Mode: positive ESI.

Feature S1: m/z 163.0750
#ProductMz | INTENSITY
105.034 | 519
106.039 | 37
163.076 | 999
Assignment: Ion formula C10H11O2+; adduct and structure open. Possibly formed in the source. Estimated probability 0.95. RT = 238 s.
Peak formulas, by exact mass: 105.034 C7H5O+; 163.076 C10H11O2+ (precursor)

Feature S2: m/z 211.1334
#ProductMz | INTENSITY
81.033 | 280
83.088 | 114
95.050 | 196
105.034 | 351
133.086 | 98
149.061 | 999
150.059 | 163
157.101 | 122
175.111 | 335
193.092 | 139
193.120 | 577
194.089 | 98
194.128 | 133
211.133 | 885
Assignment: Ion formula C12H19O3+; adduct and structure open. Estimated probability 0.98. RT = 261 s.
Peak formulas, by exact mass: 81.033 C5H5O+; 95.050 C6H7O+; 105.034 C7H5O+; 149.061 C9H9O2+; 157.101 C12H13+; 211.133 C12H19O3+ (precursor)

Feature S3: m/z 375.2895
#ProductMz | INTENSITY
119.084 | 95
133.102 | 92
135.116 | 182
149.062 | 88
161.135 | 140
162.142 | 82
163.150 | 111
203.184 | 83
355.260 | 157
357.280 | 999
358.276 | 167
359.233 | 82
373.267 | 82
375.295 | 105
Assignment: Ion formula C24H39O3+; adduct and structure open. Likely class: Steroids and steroid derivatives. Estimated probability 1.00. RT = 279 s.
Peak formulas, by exact mass: 133.102 C10H13+; 357.280 C24H37O2+; 375.295 C24H39O3+ (precursor)

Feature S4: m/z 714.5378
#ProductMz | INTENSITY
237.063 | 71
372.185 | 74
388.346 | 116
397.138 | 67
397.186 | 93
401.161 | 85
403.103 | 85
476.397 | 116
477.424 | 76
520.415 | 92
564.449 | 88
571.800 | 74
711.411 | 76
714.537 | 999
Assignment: Unknown. RT = 289 s

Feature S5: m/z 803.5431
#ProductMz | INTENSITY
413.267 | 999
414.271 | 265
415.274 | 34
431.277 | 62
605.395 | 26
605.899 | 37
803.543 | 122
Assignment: Ion formula C48H76NaO8+; adduct and structure open. Estimated probability 1.00. RT = 299 s.
Peak formulas, by exact mass: 413.267 C24H38NaO4+; 803.543 C48H76NaO8+ (precursor)

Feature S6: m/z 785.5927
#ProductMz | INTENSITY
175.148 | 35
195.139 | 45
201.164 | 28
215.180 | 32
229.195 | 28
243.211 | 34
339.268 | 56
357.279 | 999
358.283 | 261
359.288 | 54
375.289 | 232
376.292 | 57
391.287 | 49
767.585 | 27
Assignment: Ion formula C48H81O8+; adduct and structure open. Likely class: Steroids and steroid derivatives. Estimated probability 1.00. RT = 301 s.
Peak formulas, by exact mass: 195.139 C12H19O2+; 339.268 C24H35O+; 357.279 C24H37O2+; 375.289 C24H39O3+; 391.287 C24H39O4+
Ranked candidates for C24H40O4 [2M+H]+: 0.30 ChenoDeoxyCholic acid, CC(CCC(=O)O)C1CCC2C3C(O)CC4CC(O)CCC4(C)C3CCC12C; 0.06 Hyodeoxycholic acid, CC(CCC(=O)O)C1CCC2C3CC(O)C4CC(O)CCC4(C)C3CCC12C; 0.64 not listed

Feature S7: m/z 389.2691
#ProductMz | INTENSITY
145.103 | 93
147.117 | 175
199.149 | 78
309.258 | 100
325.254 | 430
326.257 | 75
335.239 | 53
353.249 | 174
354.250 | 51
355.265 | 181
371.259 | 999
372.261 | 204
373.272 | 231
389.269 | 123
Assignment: Ion formula C24H37O4+; adduct and structure open. Estimated probability 1.00. RT = 302 s.
Peak formulas, by exact mass: 145.103 C11H13+; 147.117 C11H15+; 199.149 C15H19+; 309.258 C23H33+; 325.254 C23H33O+; 335.239 C24H31O+; 353.249 C24H33O2+; 371.259 C24H35O3+; 389.269 C24H37O4+ (precursor)

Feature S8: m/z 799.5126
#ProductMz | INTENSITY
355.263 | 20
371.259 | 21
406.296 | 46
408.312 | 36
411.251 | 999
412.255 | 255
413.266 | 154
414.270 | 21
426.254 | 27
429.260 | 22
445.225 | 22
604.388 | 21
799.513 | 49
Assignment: Ion formula C48H72NaO8+; adduct and structure open. Likely class: Steroids and steroid derivatives. Estimated probability 1.00. RT = 303 s.
Peak formulas, by exact mass: 411.251 C24H36NaO4+; 413.266 C24H38NaO4+; 799.513 C48H72NaO8+ (precursor)

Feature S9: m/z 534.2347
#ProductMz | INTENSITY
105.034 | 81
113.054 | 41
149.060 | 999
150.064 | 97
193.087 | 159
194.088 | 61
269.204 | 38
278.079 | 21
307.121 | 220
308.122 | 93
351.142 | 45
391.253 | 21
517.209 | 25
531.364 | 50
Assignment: Likely formula C27H32O10 ([M+NH4]+, ion C27H36NO10+). Likely class: Benzene and substituted derivatives. Estimated probability 0.95. RT = 343 s.
Peak formulas, by exact mass: 105.034 C7H5O+; 149.060 C9H9O2+; 193.087 C11H13O3+; 307.121 C16H19O6+
Ranked candidates for C27H32O10 [M+NH4]+: 0.20 O=C(CCCC(=O)OCCOCCOC(=O)c1ccccc1)OCCOCCOC(=O)c1ccccc1 (in silico); 0.80 not listed

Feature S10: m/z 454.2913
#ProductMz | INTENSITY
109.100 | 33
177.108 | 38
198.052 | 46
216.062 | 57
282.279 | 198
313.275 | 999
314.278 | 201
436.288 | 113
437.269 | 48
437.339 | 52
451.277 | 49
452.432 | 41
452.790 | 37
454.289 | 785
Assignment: Fragments are those of a lysophosphatidylethanolamine. Mass fits LPE 16:0, C21H44NO7P, as [M+H]+. RT = 345 s.
Peak formulas, by exact mass: 282.279 C18H36NO+; 313.275 C19H37O3+; 437.269 C21H42O7P+

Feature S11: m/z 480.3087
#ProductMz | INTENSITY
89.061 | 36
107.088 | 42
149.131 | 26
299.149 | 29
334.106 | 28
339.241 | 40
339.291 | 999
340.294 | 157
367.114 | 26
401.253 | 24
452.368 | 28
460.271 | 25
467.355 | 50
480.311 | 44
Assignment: Lipid: LPE 18:1 (C23H46NO7P, [M+H]+). RT = 347 s.
Peak formulas, by exact mass: 339.291 C21H39O3+; 480.311 C23H47NO7P+ (precursor)

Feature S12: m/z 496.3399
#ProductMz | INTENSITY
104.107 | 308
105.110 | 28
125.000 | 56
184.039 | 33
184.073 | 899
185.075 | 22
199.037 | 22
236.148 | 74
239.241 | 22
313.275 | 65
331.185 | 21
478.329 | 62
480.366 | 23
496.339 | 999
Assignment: Lipid: LPC 16:0 (C24H50NO7P, [M+H]+). RT = 348 s.
Peak formulas, by exact mass: 104.107 C5H14NO+; 125.000 C2H6O4P+; 184.073 C9H12O4+•; 313.275 C19H37O3+; 496.339 C24H51NO7P+ (precursor)

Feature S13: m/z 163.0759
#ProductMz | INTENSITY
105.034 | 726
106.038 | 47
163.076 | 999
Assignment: Ion formula C10H11O2+; adduct and structure open. Possibly formed in the source. Estimated probability 1.00. RT = 350 s.
Peak formulas, by exact mass: 105.034 C7H5O+; 163.076 C10H11O2+ (precursor)

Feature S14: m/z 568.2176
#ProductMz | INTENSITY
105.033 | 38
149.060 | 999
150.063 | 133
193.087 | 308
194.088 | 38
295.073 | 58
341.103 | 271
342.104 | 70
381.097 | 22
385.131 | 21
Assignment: Likely formula C30H30O10 ([M+NH4]+, ion C30H34NO10+). Estimated probability 0.99. RT = 355 s.
Peak formulas, by exact mass: 149.060 C9H9O2+; 193.087 C11H13O3+; 341.103 C19H17O6+
Ranked candidates for C30H30O10 [M+NH4]+: 0.15 O=C(OCCOCCOC(=O)c1ccccc1C(=O)OCCOCCOC(=O)c1ccccc1)c1ccccc1 (in silico); 0.06 O=C(OCCOCCOC(=O)c1ccc(C(=O)OCCOCCOC(=O)c2ccccc2)cc1)c1ccccc1 (in silico); 0.79 not listed

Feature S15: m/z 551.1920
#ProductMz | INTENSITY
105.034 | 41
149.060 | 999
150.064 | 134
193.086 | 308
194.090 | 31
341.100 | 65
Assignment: Ion formula C30H31O10+; adduct and structure open. Another ion of the same compound would help confirm this. Estimated probability 0.96. RT = 356 s.
Peak formulas, by exact mass: 105.034 C7H5O+; 149.060 C9H9O2+

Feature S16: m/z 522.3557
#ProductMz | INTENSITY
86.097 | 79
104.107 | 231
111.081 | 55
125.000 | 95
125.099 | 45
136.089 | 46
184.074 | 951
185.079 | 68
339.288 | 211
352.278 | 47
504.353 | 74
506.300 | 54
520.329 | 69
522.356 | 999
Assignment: lysophosphatidylcholine; LPC 18:1; C26H52NO7P; [M+H]+. Double-bond position and branching are not determined. RT = 357 s.
Peak formulas, by exact mass: 86.097 C5H12N+; 104.107 C5H14NO+; 111.081 C7H11O+; 125.000 C2H6O4P+; 184.074 C5H15NO4P+; 522.356 C26H53NO7P+ (precursor)

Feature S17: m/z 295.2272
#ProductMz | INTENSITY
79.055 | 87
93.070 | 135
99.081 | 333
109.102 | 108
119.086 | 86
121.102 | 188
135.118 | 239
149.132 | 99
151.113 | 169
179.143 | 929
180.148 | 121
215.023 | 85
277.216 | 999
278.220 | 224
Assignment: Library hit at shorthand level: FA 18:3;O | C18H30O3 | [M+H]+. RT = 358 s.
Peak formulas, by exact mass: 93.070 C7H9+; 99.081 C6H11O+; 109.102 C8H13+; 119.086 C9H11+; 121.102 C9H13+; 135.118 C10H15+; 149.132 C11H17+; 151.113 C10H15O+; 179.143 C12H19O+; 277.216 C18H29O2+

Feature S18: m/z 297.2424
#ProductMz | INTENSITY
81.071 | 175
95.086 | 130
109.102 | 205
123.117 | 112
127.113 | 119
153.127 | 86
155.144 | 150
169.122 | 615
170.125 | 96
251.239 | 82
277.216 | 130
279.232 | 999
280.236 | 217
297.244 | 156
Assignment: Ion formula C18H33O3+; adduct and structure open. Estimated probability 1.00. RT = 376 s.
Peak formulas, by exact mass: 81.071 C6H9+; 95.086 C7H11+; 109.102 C8H13+; 123.117 C9H15+; 127.113 C8H15O+; 153.127 C10H17O+; 155.144 C10H19O+; 169.122 C10H17O2+; 251.239 C17H31O+; 279.232 C18H31O2+; 297.244 C18H33O3+ (precursor)

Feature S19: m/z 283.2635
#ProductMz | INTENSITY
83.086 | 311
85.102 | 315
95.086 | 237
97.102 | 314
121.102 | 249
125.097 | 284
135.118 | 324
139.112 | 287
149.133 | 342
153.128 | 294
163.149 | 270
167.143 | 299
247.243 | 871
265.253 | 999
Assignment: Ion formula C18H35O2+; adduct and structure open. Estimated probability 1.00. RT = 385 s.
Peak formulas, by exact mass: 83.086 C6H11+; 85.102 C6H13+; 95.086 C7H11+; 97.102 C7H13+; 121.102 C9H13+; 125.097 C8H13O+; 135.118 C10H15+; 139.112 C9H15O+; 149.133 C11H17+; 153.128 C10H17O+; 167.143 C11H19O+; 247.243 C18H31+; 265.253 C18H33O+

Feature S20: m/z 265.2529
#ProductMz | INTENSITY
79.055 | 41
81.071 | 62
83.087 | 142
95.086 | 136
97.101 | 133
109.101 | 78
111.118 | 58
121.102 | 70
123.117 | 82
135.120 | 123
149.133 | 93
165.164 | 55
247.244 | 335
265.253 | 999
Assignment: Ion formula C18H33O+; adduct and structure open. Likely class: Fatty Acyls. Estimated probability 1.00. RT = 385 s.
Peak formulas, by exact mass: 79.055 C6H7+; 81.071 C6H9+; 83.087 C6H11+; 95.086 C7H11+; 97.101 C7H13+; 109.101 C8H13+; 111.118 C8H15+; 121.102 C9H13+; 123.117 C9H15+; 149.133 C11H17+; 165.164 C12H21+; 247.244 C18H31+; 265.253 C18H33O+ (precursor)

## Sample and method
Instrument: maXis
Run type: blank
Project: Danone fermentation study
